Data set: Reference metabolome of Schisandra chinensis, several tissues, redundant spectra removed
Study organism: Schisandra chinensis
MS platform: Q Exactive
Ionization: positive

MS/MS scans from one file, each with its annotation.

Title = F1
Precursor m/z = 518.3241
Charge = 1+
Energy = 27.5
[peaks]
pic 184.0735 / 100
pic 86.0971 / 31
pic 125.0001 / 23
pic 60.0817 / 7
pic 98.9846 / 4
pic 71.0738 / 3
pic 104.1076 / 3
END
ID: Level 3: LPC 18:3 | C26H48NO7P | [M+H]+. The chain is known only by its carbons and double bonds.
Peak formulas, by exact mass: m/z 184.0735 C5H15NO4P+; m/z 125.0001 C2H6O4P+; m/z 86.0971 C5H12N+; m/z 60.0817 C3H10N+

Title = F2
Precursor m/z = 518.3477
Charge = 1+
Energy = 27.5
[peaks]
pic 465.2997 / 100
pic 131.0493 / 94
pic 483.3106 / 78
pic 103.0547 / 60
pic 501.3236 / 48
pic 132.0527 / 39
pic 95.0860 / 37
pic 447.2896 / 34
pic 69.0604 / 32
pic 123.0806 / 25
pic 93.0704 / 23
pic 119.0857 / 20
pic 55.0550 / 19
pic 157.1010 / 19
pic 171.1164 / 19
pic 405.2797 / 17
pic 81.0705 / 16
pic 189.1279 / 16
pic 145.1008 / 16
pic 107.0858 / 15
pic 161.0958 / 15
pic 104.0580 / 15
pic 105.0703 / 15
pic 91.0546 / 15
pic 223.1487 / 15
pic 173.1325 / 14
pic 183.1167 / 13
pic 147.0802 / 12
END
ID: Ion C30H48NO6+, likely [M+NH4]+ of C30H44O6; structure open. (p = 0.99).
Peak formulas, by exact mass: m/z 483.3106 C30H43O5+; m/z 465.2997 C30H41O4+; m/z 447.2896 C30H39O3+; m/z 405.2797 C28H37O2+; m/z 223.1487 C17H19+; m/z 189.1279 C13H17O+; m/z 183.1167 C14H15+; m/z 173.1325 C13H17+; m/z 171.1164 C13H15+; m/z 161.0958 C11H13O+; m/z 157.1010 C12H13+; m/z 147.0802 C10H11O+; m/z 145.1008 C11H13+; m/z 131.0493 C9H7O+; m/z 123.0806 C8H11O+; m/z 119.0857 C9H11+; m/z 107.0858 C8H11+; m/z 105.0703 C8H9+; m/z 103.0547 C8H7+; m/z 95.0860 C7H11+; m/z 93.0704 C7H9+; m/z 91.0546 C7H7+; m/z 81.0705 C6H9+; m/z 55.0550 C4H7+
Candidates for C30H44O6 [M+NH4]+, with the chance of each: CC(C)C=CC(=O)C(C)(O)C1C(O)CC2(C)C3CC=C4C(CC(O)C(=O)C4(C)C)C3(C)C(=O)CC12C: 0.07; Ganolucidic acid D, CC(=CC(O)CC(C)C1CC(O)C2(C)C3=C(C(=O)CC12C)C1(C)CCC(=O)C(C)(C)C1CC3)C(=O)O: 0.07; CC(=CC1CC(C)(O)C2C(CC3(C)C4CC=C5C(CC(O)C(=O)C5(C)C)C4(C)C(=O)CC23C)O1)CO: 0.03; something else: 0.83

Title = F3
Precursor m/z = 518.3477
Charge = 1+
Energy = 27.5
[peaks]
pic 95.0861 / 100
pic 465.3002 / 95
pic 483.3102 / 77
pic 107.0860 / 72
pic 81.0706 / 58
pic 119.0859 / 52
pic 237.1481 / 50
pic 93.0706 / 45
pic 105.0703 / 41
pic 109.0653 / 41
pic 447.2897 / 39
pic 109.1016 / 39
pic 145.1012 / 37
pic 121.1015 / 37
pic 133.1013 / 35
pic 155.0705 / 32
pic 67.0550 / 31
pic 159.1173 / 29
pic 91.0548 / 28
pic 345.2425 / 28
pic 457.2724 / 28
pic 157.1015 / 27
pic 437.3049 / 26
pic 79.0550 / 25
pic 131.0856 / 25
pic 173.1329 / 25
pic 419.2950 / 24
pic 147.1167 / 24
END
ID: Ion C30H48NO6+, likely [M+NH4]+ of C30H44O6; structure open. (p = 0.99).
Peak formulas, by exact mass: m/z 483.3102 C30H43O5+; m/z 465.3002 C30H41O4+; m/z 447.2897 C30H39O3+; m/z 437.3049 C29H41O3+; m/z 419.2950 C29H39O2+; m/z 345.2425 C22H33O3+; m/z 237.1481 C14H21O3+; m/z 173.1329 C13H17+; m/z 159.1173 C12H15+; m/z 157.1015 C12H13+; m/z 155.0705 C8H11O3+; m/z 147.1167 C11H15+; m/z 145.1012 C11H13+; m/z 133.1013 C10H13+; m/z 131.0856 C10H11+; m/z 121.1015 C9H13+; m/z 119.0859 C9H11+; m/z 109.1016 C8H13+; m/z 109.0653 C7H9O+; m/z 107.0860 C8H11+; m/z 105.0703 C8H9+; m/z 95.0861 C7H11+; m/z 93.0706 C7H9+; m/z 91.0548 C7H7+; m/z 81.0706 C6H9+; m/z 79.0550 C6H7+; m/z 67.0550 C5H7+

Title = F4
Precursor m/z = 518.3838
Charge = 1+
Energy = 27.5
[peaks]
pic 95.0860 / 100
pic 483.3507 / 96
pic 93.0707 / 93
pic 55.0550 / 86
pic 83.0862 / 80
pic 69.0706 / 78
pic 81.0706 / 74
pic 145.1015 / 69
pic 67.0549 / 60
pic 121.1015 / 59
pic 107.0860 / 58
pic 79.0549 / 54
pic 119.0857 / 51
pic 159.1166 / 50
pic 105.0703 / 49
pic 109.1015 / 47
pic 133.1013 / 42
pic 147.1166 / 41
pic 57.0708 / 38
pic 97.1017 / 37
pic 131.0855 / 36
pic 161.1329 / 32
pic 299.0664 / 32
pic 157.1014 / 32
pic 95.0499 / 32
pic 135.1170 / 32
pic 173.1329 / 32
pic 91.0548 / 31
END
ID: Ion C31H52NO5+, likely [M+NH4]+ of C31H48O5; structure open. (p = 0.95).
Peak formulas, by exact mass: m/z 173.1329 C13H17+; m/z 161.1329 C12H17+; m/z 159.1166 C12H15+; m/z 157.1014 C12H13+; m/z 147.1166 C11H15+; m/z 145.1015 C11H13+; m/z 135.1170 C10H15+; m/z 133.1013 C10H13+; m/z 131.0855 C10H11+; m/z 121.1015 C9H13+; m/z 119.0857 C9H11+; m/z 109.1015 C8H13+; m/z 107.0860 C8H11+; m/z 105.0703 C8H9+; m/z 97.1017 C7H13+; m/z 95.0860 C7H11+; m/z 95.0499 C6H7O+; m/z 93.0707 C7H9+; m/z 91.0548 C7H7+; m/z 83.0862 C6H11+; m/z 81.0706 C6H9+; m/z 79.0549 C6H7+; m/z 69.0706 C5H9+; m/z 67.0549 C5H7+; m/z 57.0708 C4H9+; m/z 55.0550 C4H7+

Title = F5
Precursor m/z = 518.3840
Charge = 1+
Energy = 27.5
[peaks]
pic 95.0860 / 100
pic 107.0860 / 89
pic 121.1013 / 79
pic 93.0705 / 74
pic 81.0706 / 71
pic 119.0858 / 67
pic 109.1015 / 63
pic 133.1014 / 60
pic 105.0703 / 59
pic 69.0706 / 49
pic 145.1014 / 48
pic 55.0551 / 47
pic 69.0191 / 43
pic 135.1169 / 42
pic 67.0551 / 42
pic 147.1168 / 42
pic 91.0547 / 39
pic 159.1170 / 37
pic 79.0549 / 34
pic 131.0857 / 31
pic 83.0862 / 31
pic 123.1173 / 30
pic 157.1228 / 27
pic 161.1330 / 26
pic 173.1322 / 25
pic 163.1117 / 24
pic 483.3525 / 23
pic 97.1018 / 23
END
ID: Ion C31H52NO5+, likely [M+NH4]+ of C31H48O5; structure open. (p = 0.96).
Peak formulas, by exact mass: m/z 173.1322 C13H17+; m/z 163.1117 C11H15O+; m/z 161.1330 C12H17+; m/z 159.1170 C12H15+; m/z 157.1228 C9H17O2+; m/z 147.1168 C11H15+; m/z 145.1014 C11H13+; m/z 135.1169 C10H15+; m/z 133.1014 C10H13+; m/z 131.0857 C10H11+; m/z 123.1173 C9H15+; m/z 121.1013 C9H13+; m/z 119.0858 C9H11+; m/z 109.1015 C8H13+; m/z 107.0860 C8H11+; m/z 105.0703 C8H9+; m/z 97.1018 C7H13+; m/z 95.0860 C7H11+; m/z 93.0705 C7H9+; m/z 91.0547 C7H7+; m/z 83.0862 C6H11+; m/z 81.0706 C6H9+; m/z 79.0549 C6H7+; m/z 69.0706 C5H9+; m/z 67.0551 C5H7+; m/z 55.0551 C4H7+

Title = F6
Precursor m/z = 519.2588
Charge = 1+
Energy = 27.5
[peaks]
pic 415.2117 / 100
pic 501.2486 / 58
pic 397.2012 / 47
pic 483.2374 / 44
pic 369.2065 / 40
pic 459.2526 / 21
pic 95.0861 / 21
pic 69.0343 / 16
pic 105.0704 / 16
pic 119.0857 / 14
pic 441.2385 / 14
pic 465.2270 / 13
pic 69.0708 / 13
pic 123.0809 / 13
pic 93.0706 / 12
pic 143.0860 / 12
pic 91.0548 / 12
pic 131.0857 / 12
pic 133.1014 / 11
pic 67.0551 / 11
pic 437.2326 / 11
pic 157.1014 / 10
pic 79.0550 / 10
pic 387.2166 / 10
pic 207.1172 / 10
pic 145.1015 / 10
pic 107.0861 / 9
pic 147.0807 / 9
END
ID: Composition C28H39O9+; not identified further. (p = 0.97).
Peak formulas, by exact mass: m/z 501.2486 C28H37O8+; m/z 483.2374 C28H35O7+; m/z 465.2270 C28H33O6+; m/z 437.2326 C27H33O5+; m/z 415.2117 C24H31O6+; m/z 397.2012 C24H29O5+; m/z 387.2166 C23H31O5+; m/z 369.2065 C23H29O4+; m/z 207.1172 C16H15+; m/z 157.1014 C12H13+; m/z 147.0807 C10H11O+; m/z 145.1015 C11H13+; m/z 143.0860 C11H11+; m/z 133.1014 C10H13+; m/z 131.0857 C10H11+; m/z 123.0809 C8H11O+; m/z 119.0857 C9H11+; m/z 107.0861 C8H11+; m/z 105.0704 C8H9+; m/z 95.0861 C7H11+; m/z 93.0706 C7H9+; m/z 91.0548 C7H7+; m/z 79.0550 C6H7+; m/z 69.0708 C5H9+; m/z 69.0343 C4H5O+; m/z 67.0551 C5H7+

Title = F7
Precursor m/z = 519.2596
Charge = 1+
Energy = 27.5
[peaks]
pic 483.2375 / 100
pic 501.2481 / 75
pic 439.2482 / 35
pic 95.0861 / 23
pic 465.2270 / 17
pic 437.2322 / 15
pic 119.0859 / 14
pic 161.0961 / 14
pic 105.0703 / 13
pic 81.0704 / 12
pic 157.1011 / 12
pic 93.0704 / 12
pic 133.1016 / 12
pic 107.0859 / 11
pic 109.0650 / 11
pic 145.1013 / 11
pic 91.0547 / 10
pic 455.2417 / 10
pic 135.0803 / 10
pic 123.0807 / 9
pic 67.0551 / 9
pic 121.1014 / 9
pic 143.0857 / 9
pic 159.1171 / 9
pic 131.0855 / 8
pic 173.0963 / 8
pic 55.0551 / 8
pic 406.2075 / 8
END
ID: Composition C28H39O9+; not identified further. (p = 0.91).
Peak formulas, by exact mass: m/z 501.2481 C28H37O8+; m/z 483.2375 C28H35O7+; m/z 465.2270 C28H33O6+; m/z 439.2482 C27H35O5+; m/z 437.2322 C27H33O5+; m/z 173.0963 C12H13O+; m/z 161.0961 C11H13O+; m/z 159.1171 C12H15+; m/z 157.1011 C12H13+; m/z 145.1013 C11H13+; m/z 143.0857 C11H11+; m/z 135.0803 C9H11O+; m/z 133.1016 C10H13+; m/z 131.0855 C10H11+; m/z 123.0807 C8H11O+; m/z 121.1014 C9H13+; m/z 119.0859 C9H11+; m/z 109.0650 C7H9O+; m/z 107.0859 C8H11+; m/z 105.0703 C8H9+; m/z 95.0861 C7H11+; m/z 93.0704 C7H9+; m/z 91.0547 C7H7+; m/z 81.0704 C6H9+; m/z 67.0551 C5H7+; m/z 55.0551 C4H7+

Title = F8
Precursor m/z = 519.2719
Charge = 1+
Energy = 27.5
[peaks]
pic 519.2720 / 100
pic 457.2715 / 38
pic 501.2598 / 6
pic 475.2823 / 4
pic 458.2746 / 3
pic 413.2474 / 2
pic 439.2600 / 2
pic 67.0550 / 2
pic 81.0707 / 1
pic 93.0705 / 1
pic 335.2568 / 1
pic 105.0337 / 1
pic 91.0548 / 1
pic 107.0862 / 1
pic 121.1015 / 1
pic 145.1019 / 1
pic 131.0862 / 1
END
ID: Ion C30H40NaO6+, likely [M+Na]+ of C30H40O6; structure open. (p = 0.91).
Peak formulas, by exact mass: m/z 519.2720 C30H40NaO6+ precursor; m/z 475.2823 C29H40NaO4+; m/z 457.2715 C29H38NaO3+; m/z 413.2474 C29H33O2+; m/z 67.0550 C5H7+

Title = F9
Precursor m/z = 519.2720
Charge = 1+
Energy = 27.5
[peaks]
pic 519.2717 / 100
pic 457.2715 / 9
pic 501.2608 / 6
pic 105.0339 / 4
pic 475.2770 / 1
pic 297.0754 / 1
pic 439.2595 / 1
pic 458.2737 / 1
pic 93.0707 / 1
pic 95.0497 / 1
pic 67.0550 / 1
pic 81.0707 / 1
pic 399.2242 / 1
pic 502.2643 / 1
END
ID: Ion C30H40NaO6+, likely [M+Na]+ of C30H40O6; structure open. (p = 0.93).
Peak formulas, by exact mass: m/z 519.2717 C30H40NaO6+ precursor; m/z 501.2608 C30H38NaO5+; m/z 457.2715 C29H38NaO3+; m/z 297.0754 C17H13O5+; m/z 105.0339 C7H5O+; m/z 95.0497 C6H7O+; m/z 93.0707 C7H9+; m/z 81.0707 C6H9+; m/z 67.0550 C5H7+

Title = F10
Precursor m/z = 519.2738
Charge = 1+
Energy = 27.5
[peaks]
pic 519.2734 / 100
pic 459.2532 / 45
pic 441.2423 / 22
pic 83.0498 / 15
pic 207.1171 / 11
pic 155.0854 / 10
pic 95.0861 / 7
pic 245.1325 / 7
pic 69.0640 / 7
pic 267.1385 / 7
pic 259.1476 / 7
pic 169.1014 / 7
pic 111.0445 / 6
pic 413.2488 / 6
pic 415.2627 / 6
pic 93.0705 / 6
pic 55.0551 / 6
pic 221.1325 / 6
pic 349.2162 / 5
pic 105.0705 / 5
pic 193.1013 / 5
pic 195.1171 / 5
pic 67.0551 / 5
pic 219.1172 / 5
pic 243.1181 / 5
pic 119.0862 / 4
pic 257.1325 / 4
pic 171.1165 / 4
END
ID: Composition C32H39O6+; not identified further. (p = 0.98).
Peak formulas, by exact mass: m/z 519.2734 C32H39O6+ precursor; m/z 459.2532 C30H35O4+; m/z 441.2423 C30H33O3+; m/z 415.2627 C29H35O2+; m/z 413.2488 C29H33O2+; m/z 349.2162 C24H29O2+; m/z 267.1385 C18H19O2+; m/z 257.1325 C20H17+; m/z 245.1325 C19H17+; m/z 243.1181 C19H15+; m/z 221.1325 C17H17+; m/z 219.1172 C17H15+; m/z 207.1171 C16H15+; m/z 195.1171 C15H15+; m/z 193.1013 C15H13+; m/z 171.1165 C13H15+; m/z 169.1014 C13H13+; m/z 155.0854 C12H11+; m/z 119.0862 C9H11+; m/z 111.0445 C6H7O2+; m/z 105.0705 C8H9+; m/z 95.0861 C7H11+; m/z 93.0705 C7H9+; m/z 83.0498 C5H7O+; m/z 67.0551 C5H7+; m/z 55.0551 C4H7+

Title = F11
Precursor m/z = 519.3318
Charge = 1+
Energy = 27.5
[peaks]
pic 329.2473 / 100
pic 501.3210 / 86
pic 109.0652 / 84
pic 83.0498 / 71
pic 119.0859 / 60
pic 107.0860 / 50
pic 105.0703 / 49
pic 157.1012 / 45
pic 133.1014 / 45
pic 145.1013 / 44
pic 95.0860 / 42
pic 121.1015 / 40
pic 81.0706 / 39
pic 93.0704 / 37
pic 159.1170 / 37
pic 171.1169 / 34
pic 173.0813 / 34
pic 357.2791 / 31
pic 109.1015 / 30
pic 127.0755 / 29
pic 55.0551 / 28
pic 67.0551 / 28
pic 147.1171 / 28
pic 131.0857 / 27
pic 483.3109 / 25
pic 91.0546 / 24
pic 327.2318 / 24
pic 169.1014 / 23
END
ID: Composition C30H47O7+; not identified further. (p = 1.00).
Peak formulas, by exact mass: m/z 501.3210 C30H45O6+; m/z 483.3109 C30H43O5+; m/z 357.2791 C24H37O2+; m/z 329.2473 C22H33O2+; m/z 327.2318 C22H31O2+; m/z 173.0813 C8H13O4+; m/z 171.1169 C13H15+; m/z 169.1014 C13H13+; m/z 159.1170 C12H15+; m/z 157.1012 C12H13+; m/z 147.1171 C11H15+; m/z 145.1013 C11H13+; m/z 133.1014 C10H13+; m/z 131.0857 C10H11+; m/z 127.0755 C7H11O2+; m/z 121.1015 C9H13+; m/z 119.0859 C9H11+; m/z 109.1015 C8H13+; m/z 109.0652 C7H9O+; m/z 107.0860 C8H11+; m/z 105.0703 C8H9+; m/z 95.0860 C7H11+; m/z 93.0704 C7H9+; m/z 91.0546 C7H7+; m/z 83.0498 C5H7O+; m/z 81.0706 C6H9+; m/z 67.0551 C5H7+; m/z 55.0551 C4H7+

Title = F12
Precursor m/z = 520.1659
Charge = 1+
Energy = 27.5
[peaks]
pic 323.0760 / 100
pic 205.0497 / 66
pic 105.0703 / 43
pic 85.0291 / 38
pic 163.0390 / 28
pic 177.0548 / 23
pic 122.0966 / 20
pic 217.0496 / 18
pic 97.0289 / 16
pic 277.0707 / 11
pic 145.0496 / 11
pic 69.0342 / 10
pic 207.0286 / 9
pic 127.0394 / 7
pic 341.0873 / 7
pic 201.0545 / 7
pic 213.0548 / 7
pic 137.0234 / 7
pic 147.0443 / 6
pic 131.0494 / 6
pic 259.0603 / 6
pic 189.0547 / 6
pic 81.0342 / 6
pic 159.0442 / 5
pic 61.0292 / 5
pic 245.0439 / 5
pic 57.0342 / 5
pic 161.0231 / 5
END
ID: Composition C21H30NO14+; not identified further. (p = 1.00).
Peak formulas, by exact mass: m/z 341.0873 C15H17O9+; m/z 323.0760 C15H15O8+; m/z 277.0707 C14H13O6+; m/z 259.0603 C14H11O5+; m/z 245.0439 C13H9O5+; m/z 217.0496 C12H9O4+; m/z 213.0548 C13H9O3+; m/z 207.0286 C10H7O5+; m/z 205.0497 C11H9O4+; m/z 201.0545 C12H9O3+; m/z 189.0547 C11H9O3+; m/z 177.0548 C10H9O3+; m/z 163.0390 C9H7O3+; m/z 161.0231 C9H5O3+; m/z 159.0442 C10H7O2+; m/z 147.0443 C9H7O2+; m/z 145.0496 C6H9O4+; m/z 137.0234 C7H5O3+; m/z 131.0494 C9H7O+; m/z 127.0394 C6H7O3+; m/z 105.0703 C8H9+; m/z 97.0289 C5H5O2+; m/z 85.0291 C4H5O2+; m/z 81.0342 C5H5O+; m/z 69.0342 C4H5O+; m/z 61.0292 C2H5O2+; m/z 57.0342 C3H5O+

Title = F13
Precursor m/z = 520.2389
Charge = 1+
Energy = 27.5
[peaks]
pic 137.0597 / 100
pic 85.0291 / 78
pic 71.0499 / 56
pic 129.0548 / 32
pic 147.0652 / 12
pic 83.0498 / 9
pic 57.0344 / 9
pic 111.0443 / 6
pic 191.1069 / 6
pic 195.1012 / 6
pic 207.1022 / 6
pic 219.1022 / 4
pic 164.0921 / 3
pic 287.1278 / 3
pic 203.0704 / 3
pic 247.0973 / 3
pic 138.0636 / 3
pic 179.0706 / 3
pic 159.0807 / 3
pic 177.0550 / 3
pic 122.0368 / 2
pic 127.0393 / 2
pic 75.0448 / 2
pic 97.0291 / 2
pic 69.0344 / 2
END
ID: Ion C23H38NO12+, likely [M+NH4]+ of C23H34O12; structure open. (p = 0.98).
Peak formulas, by exact mass: m/z 219.1022 C13H15O3+; m/z 207.1022 C12H15O3+; m/z 195.1012 C11H15O3+; m/z 191.1069 C12H15O2+; m/z 147.0652 C6H11O4+; m/z 137.0597 C8H9O2+; m/z 129.0548 C6H9O3+; m/z 111.0443 C6H7O2+; m/z 85.0291 C4H5O2+; m/z 83.0498 C5H7O+; m/z 71.0499 C4H7O+; m/z 57.0344 C3H5O+
Candidates for C23H34O12 [M+NH4]+, with the chance of each: COc1cc(CCC(C)=O)ccc1OC1OC(COC2OC(C)C(O)C(O)C2O)C(O)C(O)C1O (in silico): 0.19; C=CCc1cc(OC)c(OC2OC(COC3OC(C)C(O)C(O)C3O)C(O)C(O)C2O)c(OC)c1: 0.06; something else: 0.75

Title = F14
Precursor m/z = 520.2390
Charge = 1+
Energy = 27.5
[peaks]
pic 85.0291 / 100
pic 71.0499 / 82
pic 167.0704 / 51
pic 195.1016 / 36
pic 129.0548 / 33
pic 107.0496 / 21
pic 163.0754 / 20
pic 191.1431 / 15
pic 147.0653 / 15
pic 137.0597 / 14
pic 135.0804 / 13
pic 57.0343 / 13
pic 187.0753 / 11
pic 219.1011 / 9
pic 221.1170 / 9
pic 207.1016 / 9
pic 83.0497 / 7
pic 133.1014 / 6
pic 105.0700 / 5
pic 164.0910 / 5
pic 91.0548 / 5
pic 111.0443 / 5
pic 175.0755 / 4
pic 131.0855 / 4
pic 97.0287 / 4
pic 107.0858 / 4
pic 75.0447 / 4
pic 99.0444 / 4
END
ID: Ion C23H38NO12+, likely [M+NH4]+ of C23H34O12; structure open. Likely class: Organooxygen compounds. (p = 0.95).
Peak formulas, by exact mass: m/z 221.1170 C13H17O3+; m/z 219.1011 C13H15O3+; m/z 207.1016 C12H15O3+; m/z 195.1016 C11H15O3+; m/z 191.1431 C13H19O+; m/z 187.0753 C12H11O2+; m/z 175.0755 C11H11O2+; m/z 167.0704 C9H11O3+; m/z 164.0910 C6H14NO4+; m/z 163.0754 C10H11O2+; m/z 147.0653 C6H11O4+; m/z 137.0597 C8H9O2+; m/z 135.0804 C9H11O+; m/z 133.1014 C10H13+; m/z 131.0855 C10H11+; m/z 129.0548 C6H9O3+; m/z 111.0443 C6H7O2+; m/z 107.0858 C8H11+; m/z 107.0496 C7H7O+; m/z 105.0700 C8H9+; m/z 97.0287 C5H5O2+; m/z 91.0548 C7H7+; m/z 85.0291 C4H5O2+; m/z 83.0497 C5H7O+; m/z 71.0499 C4H7O+; m/z 57.0343 C3H5O+
Candidates for C23H34O12 [M+NH4]+, with the chance of each: CC=Cc1cc(OC)c(OC2OC(COC3OC(C)C(O)C(O)C3O)C(O)C(O)C2O)c(OC)c1: 0.26; something else: 0.74

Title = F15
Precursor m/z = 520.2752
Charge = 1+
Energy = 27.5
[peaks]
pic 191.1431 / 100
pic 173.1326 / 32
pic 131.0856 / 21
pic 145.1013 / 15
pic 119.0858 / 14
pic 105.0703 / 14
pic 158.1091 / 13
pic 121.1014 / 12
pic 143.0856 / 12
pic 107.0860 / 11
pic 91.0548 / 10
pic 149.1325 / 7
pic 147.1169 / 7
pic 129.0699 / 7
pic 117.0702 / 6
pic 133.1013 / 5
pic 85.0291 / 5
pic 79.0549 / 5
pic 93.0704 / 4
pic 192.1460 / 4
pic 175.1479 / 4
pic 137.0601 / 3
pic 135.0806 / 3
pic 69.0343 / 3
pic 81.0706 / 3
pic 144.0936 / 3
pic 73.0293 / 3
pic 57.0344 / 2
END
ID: Ion C24H42NO11+, likely [M+NH4]+ of C24H38O11; structure open. (p = 1.00).
Peak formulas, by exact mass: m/z 191.1431 C13H19O+; m/z 173.1326 C13H17+; m/z 158.1091 C12H14+•; m/z 149.1325 C11H17+; m/z 147.1169 C11H15+; m/z 145.1013 C11H13+; m/z 143.0856 C11H11+; m/z 133.1013 C10H13+; m/z 131.0856 C10H11+; m/z 129.0699 C10H9+; m/z 121.1014 C9H13+; m/z 119.0858 C9H11+; m/z 117.0702 C9H9+; m/z 107.0860 C8H11+; m/z 105.0703 C8H9+; m/z 93.0704 C7H9+; m/z 91.0548 C7H7+; m/z 85.0291 C4H5O2+; m/z 79.0549 C6H7+
Candidates for C24H38O11 [M+NH4]+, with the chance of each: CC(=O)C=CC1=C(C)C(OC2OC(COC3OCC(O)C(O)C3O)C(O)C(O)C2O)CCC1(C)C: 0.10; something else: 0.90

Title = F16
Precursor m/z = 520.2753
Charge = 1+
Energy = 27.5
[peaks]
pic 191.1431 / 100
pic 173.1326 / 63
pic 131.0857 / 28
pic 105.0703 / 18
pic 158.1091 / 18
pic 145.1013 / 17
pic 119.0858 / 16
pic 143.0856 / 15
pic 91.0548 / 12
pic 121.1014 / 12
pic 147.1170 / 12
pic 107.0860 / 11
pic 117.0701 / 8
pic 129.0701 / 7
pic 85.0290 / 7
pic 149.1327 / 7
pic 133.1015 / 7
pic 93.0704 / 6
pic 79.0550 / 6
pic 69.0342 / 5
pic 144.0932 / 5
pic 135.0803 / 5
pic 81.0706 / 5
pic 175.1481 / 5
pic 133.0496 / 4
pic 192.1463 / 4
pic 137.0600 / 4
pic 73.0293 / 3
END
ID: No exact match. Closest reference: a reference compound, CC(C=CC1(O)C(C)CC(=O)CC1(C)C)OC1OC(COC2OCC(O)C(O)C2O)C(O)C(O)C1O ([M+NH4]+ 538.2858), shifted by -18.0106 (-H2O). Ion formula C24H42NO11+. The formula is firmer than the structure.
Peak formulas, by exact mass: m/z 191.1431 C13H19O+; m/z 173.1326 C13H17+; m/z 158.1091 C12H14+•; m/z 149.1327 C11H17+; m/z 147.1170 C11H15+; m/z 143.0856 C11H11+; m/z 135.0803 C9H11O+; m/z 133.1015 C10H13+; m/z 133.0496 C5H9O4+; m/z 131.0857 C10H11+; m/z 129.0701 C10H9+; m/z 121.1014 C9H13+; m/z 119.0858 C9H11+; m/z 117.0701 C9H9+; m/z 107.0860 C8H11+; m/z 105.0703 C8H9+; m/z 93.0704 C7H9+; m/z 91.0548 C7H7+; m/z 85.0290 C4H5O2+; m/z 79.0550 C6H7+; m/z 69.0342 C4H5O+

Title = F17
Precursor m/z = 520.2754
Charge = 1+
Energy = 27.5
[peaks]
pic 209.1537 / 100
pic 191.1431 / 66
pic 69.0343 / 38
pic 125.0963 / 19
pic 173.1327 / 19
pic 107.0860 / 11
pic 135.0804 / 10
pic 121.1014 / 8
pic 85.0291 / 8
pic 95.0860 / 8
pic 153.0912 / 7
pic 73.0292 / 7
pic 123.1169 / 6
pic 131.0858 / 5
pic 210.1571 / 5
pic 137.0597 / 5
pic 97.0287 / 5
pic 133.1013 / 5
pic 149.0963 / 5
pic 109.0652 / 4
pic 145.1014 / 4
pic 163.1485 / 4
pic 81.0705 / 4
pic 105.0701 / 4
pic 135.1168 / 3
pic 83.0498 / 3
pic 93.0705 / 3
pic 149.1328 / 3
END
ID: Ion C24H42NO11+, likely [M+NH4]+ of C24H38O11; structure open. (p = 1.00).
Peak formulas, by exact mass: m/z 209.1537 C13H21O2+; m/z 191.1431 C13H19O+; m/z 173.1327 C13H17+; m/z 153.0912 C9H13O2+; m/z 149.0963 C10H13O+; m/z 145.1014 C11H13+; m/z 137.0597 C8H9O2+; m/z 135.0804 C9H11O+; m/z 133.1013 C10H13+; m/z 131.0858 C10H11+; m/z 125.0963 C8H13O+; m/z 123.1169 C9H15+; m/z 121.1014 C9H13+; m/z 109.0652 C7H9O+; m/z 107.0860 C8H11+; m/z 97.0287 C5H5O2+; m/z 95.0860 C7H11+; m/z 85.0291 C4H5O2+; m/z 73.0292 C3H5O2+; m/z 69.0343 C4H5O+
Candidates for C24H38O11 [M+NH4]+, with the chance of each: CC1=C(C=CC(C)OC2OC(COC3OCC(O)C(O)C3O)C(O)C(O)C2O)C(C)(C)CC(=O)C1: 0.09; CC(=O)C=CC1=C(C)CC(OC2OC(COC3OCC(O)(CO)C3O)C(O)C(O)C2O)CC1(C)C: 0.03; something else: 0.88

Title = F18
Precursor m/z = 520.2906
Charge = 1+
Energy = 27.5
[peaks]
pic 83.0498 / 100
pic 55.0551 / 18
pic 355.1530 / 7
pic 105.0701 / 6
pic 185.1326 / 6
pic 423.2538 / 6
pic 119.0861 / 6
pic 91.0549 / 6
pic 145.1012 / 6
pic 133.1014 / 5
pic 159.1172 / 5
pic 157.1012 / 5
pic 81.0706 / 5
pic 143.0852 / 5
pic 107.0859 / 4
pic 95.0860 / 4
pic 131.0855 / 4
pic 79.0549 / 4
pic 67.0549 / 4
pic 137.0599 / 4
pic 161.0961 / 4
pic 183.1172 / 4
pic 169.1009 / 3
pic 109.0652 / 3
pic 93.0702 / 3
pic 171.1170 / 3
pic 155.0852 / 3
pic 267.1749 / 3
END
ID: Composition C28H42NO8+; not identified further. (p = 0.94).
Peak formulas, by exact mass: m/z 423.2538 C27H35O4+; m/z 185.1326 C14H17+; m/z 159.1172 C12H15+; m/z 157.1012 C12H13+; m/z 145.1012 C11H13+; m/z 143.0852 C11H11+; m/z 137.0599 C8H9O2+; m/z 133.1014 C10H13+; m/z 131.0855 C10H11+; m/z 119.0861 C9H11+; m/z 107.0859 C8H11+; m/z 105.0701 C8H9+; m/z 95.0860 C7H11+; m/z 91.0549 C7H7+; m/z 83.0498 C5H7O+; m/z 81.0706 C6H9+; m/z 79.0549 C6H7+; m/z 67.0549 C5H7+; m/z 55.0551 C4H7+

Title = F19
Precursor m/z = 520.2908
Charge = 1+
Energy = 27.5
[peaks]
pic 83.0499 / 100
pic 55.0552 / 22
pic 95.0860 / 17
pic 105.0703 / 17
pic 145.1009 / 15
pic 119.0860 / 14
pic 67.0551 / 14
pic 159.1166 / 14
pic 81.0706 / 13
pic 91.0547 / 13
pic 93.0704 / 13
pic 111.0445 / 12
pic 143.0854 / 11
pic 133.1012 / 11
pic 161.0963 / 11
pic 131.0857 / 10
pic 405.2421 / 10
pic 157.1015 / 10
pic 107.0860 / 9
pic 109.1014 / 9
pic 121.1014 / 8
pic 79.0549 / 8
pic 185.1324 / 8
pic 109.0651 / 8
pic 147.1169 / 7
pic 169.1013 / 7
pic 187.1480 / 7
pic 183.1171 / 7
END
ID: Composition C28H42NO8+; not identified further. (p = 0.94).
Peak formulas, by exact mass: m/z 405.2421 C27H33O3+; m/z 187.1480 C14H19+; m/z 185.1324 C14H17+; m/z 183.1171 C14H15+; m/z 169.1013 C13H13+; m/z 161.0963 C11H13O+; m/z 159.1166 C12H15+; m/z 157.1015 C12H13+; m/z 147.1169 C11H15+; m/z 145.1009 C11H13+; m/z 143.0854 C11H11+; m/z 133.1012 C10H13+; m/z 131.0857 C10H11+; m/z 121.1014 C9H13+; m/z 119.0860 C9H11+; m/z 111.0445 C6H7O2+; m/z 109.1014 C8H13+; m/z 109.0651 C7H9O+; m/z 107.0860 C8H11+; m/z 105.0703 C8H9+; m/z 95.0860 C7H11+; m/z 93.0704 C7H9+; m/z 91.0547 C7H7+; m/z 83.0499 C5H7O+; m/z 81.0706 C6H9+; m/z 79.0549 C6H7+; m/z 67.0551 C5H7+; m/z 55.0552 C4H7+

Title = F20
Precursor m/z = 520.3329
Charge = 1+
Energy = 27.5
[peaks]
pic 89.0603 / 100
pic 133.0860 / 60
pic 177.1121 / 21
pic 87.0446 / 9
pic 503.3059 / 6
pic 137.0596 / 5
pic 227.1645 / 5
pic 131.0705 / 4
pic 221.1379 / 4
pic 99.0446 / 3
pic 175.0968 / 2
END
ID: Neutral formula C22H46O12 ([M+NH4]+); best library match undecaethylene glycol, SMILES OCCOCCOCCOCCOCCOCCOCCOCCOCCOCCOCCO. (Organic oxygen compounds > Organooxygen compounds).
Peak formulas, by exact mass: m/z 503.3059 C22H47O12+; m/z 221.1379 C10H21O5+ (piece *CCOCCOCCOCCOCCO); m/z 177.1121 C8H17O4+ (piece *CCOCCOCCOCCO); m/z 175.0968 C8H15O4+; m/z 133.0860 C6H13O3+ (piece *CCOCCOCCO); m/z 131.0705 C6H11O3+; m/z 89.0603 C4H9O2+ (piece *CCOCCO); m/z 87.0446 C4H7O2+
